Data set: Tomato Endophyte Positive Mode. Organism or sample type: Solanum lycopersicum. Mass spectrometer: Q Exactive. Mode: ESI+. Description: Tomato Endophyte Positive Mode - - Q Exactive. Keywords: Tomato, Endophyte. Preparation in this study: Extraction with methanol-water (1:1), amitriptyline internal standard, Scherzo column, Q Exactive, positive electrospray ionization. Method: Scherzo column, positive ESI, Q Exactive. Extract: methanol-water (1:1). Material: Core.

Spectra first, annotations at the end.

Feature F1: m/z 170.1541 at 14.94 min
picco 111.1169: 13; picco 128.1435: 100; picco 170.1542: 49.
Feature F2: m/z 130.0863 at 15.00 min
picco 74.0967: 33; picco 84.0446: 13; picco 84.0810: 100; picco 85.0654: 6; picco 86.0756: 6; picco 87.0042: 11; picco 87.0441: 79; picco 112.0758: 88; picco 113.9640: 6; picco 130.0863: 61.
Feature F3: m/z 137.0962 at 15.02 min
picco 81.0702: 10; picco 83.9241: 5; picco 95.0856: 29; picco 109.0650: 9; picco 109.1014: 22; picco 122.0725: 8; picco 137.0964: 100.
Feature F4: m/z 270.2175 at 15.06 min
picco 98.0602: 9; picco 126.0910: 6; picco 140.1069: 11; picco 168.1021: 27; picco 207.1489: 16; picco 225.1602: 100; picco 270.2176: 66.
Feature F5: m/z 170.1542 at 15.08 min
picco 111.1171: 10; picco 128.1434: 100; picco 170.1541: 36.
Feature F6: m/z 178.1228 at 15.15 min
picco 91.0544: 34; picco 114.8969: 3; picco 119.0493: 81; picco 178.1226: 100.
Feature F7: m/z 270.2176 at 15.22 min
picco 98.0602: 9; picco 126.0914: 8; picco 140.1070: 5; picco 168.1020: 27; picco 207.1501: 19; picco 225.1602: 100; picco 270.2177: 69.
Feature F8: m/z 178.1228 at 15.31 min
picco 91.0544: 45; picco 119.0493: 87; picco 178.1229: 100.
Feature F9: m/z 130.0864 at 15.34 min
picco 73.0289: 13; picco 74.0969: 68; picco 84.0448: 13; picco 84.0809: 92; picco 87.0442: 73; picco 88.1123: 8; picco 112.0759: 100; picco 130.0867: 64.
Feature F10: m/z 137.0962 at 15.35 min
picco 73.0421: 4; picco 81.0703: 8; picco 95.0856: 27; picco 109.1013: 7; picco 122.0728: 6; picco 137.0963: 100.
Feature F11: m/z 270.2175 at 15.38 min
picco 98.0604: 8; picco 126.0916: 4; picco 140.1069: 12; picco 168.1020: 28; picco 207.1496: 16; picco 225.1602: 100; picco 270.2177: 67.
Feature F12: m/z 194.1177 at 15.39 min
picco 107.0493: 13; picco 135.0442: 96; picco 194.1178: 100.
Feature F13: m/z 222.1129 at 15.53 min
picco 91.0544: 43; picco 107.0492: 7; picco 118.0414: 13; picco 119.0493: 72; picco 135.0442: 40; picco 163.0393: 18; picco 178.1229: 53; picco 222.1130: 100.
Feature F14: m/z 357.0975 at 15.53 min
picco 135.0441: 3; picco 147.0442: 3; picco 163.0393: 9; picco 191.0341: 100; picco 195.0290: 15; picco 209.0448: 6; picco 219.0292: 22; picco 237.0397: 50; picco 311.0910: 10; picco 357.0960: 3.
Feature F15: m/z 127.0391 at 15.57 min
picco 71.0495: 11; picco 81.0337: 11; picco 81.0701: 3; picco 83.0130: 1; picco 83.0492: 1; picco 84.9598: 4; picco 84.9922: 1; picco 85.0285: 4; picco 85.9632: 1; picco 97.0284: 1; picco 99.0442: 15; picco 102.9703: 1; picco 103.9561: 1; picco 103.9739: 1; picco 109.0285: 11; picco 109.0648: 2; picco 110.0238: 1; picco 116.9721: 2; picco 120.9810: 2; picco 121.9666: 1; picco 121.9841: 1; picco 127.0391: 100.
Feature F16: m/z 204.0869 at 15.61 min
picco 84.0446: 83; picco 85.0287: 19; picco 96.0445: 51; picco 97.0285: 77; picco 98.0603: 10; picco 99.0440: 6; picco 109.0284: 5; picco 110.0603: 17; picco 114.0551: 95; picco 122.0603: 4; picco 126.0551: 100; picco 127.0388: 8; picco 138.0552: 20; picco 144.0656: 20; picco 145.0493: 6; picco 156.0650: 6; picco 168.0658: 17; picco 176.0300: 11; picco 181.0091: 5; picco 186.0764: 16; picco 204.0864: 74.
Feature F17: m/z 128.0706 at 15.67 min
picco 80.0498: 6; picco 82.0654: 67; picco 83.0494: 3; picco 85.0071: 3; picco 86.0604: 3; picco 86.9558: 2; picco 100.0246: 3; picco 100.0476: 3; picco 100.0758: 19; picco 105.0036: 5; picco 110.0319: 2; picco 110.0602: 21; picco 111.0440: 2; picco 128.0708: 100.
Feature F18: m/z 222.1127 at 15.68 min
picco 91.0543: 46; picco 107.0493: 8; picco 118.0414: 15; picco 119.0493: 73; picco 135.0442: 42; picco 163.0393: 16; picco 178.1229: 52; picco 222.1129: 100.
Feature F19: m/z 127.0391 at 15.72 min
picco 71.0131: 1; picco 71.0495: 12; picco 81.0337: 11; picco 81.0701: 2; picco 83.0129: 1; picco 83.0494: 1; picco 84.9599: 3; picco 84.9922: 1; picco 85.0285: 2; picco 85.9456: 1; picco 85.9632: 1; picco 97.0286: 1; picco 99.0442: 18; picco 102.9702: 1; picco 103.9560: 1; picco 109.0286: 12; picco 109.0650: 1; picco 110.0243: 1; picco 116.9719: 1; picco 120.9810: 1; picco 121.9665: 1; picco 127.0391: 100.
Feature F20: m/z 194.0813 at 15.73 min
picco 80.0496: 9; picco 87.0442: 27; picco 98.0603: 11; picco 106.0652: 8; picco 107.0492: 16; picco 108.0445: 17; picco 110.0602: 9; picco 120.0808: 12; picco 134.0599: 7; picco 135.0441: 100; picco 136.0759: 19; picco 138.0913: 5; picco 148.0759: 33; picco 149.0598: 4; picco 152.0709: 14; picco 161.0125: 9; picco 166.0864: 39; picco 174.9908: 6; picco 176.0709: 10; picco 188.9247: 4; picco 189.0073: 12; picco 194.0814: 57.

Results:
F1 (170.1541): Likely formula C10H19NO ([M+H]+, ion C10H20NO+).
F2 (130.0863): Likely formula C6H11NO2 ([M+H]+, ion C6H12NO2+).
F3 (137.0962): Ion formula C9H13O+; adduct and structure open.
F4 (270.2175): Fragment formulas: 225.1602 C12H21N2O2+, 207.1489 C12H19N2O+, 168.1021 C9H14NO2+, 140.1069 C8H14NO+, 126.0910 C7H12NO+, 98.0602 C5H8NO+. Likely formula C14H27N3O2 ([M+H]+, ion C14H28N3O2+).
F5 (170.1542): Likely formula C10H19NO ([M+H]+, ion C10H20NO+).
F6 (178.1228): Ion formula C11H16NO+; adduct and structure open.
F7 (270.2176): Likely formula C14H27N3O2 ([M+H]+, ion C14H28N3O2+).
F8 (178.1228): Ion formula C11H16NO+; adduct and structure open.
Chance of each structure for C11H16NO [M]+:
  trimethyl(phenacyl)azanium, C[N+](C)(C)CC(=O)c1ccccc1, p=28%
  (2-formylphenyl)methyl-trimethylazanium, C[N+](C)(C)Cc1ccccc1C=O, p=18%
  [(E)-2-(4-hydroxyphenyl)ethenyl]-trimethylazanium, C[N+](C)(C)C=Cc1ccc(O)cc1, p=13%
  trimethyl-(4-methylbenzoyl)azanium, Cc1ccc(C(=O)[N+](C)(C)C)cc1, p=5%
  other, p=36%
F9 (130.0864): Likely formula C6H11NO2 ([M+H]+, ion C6H12NO2+).
Chance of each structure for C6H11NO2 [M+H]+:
  Nipecotic acid, O=C(O)C1CCCNC1, p=8%
  4-(aziridin-1-yl)butanoic acid, O=C(O)CCCN1CC1 (in silico), p=4%
  other, p=88%
F10 (137.0962): Fragment formulas: 109.1013 C8H13+, 95.0856 C7H11+, 81.0703 C6H9+. Likely formula C9H12O ([M+H]+, ion C9H13O+).
Chance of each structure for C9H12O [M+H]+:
  Mesitol, Cc1cc(C)c(O)c(C)c1, p=26%
  4-Isopropylphenol, CC(C)c1ccc(O)cc1, p=5%
  3,4,5-trimethylphenol, Cc1cc(O)cc(C)c1C, p=3%
  other, p=66%
F11 (270.2175): Fragments: 225.1602 C12H21N2O2+, 168.1020 C9H14NO2+. Likely formula C14H27N3O2 ([M+H]+, ion C14H28N3O2+).
F12 (194.1177): Fragment formulas: 135.0442 C8H7O2+, 107.0493 C7H7O+. Ion formula C11H16NO2+; adduct and structure open.
F13 (222.1129): Fragment formulas: 178.1229 C11H16NO+, 119.0493 C8H7O+, 91.0544 C7H7+. Ion formula C12H16NO3+; adduct and structure open.
F14 (357.0975): Ion formula C19H17O7+; adduct and structure open.
F15 (127.0391): Ion formula C6H7O3+; adduct and structure open.
F16 (204.0869): Ion formula C8H14NO5+; adduct and structure open. Likely class: Organooxygen compounds.
F17 (128.0706): Ion formula C6H10NO2+; adduct and structure open.
F18 (222.1127): Ion formula C12H16NO3+; adduct and structure open.
F19 (127.0391): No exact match. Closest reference: patulin, O=C1C=C2C(=CCOC2O)O1 ([M+H]+ 155.0339), shifted by -27.9949 (-CO). Formula C6H6O3, [M+H]+. The scaffold is a hypothesis.
F20 (194.0813): Ion formula C10H12NO3+; adduct and structure open.
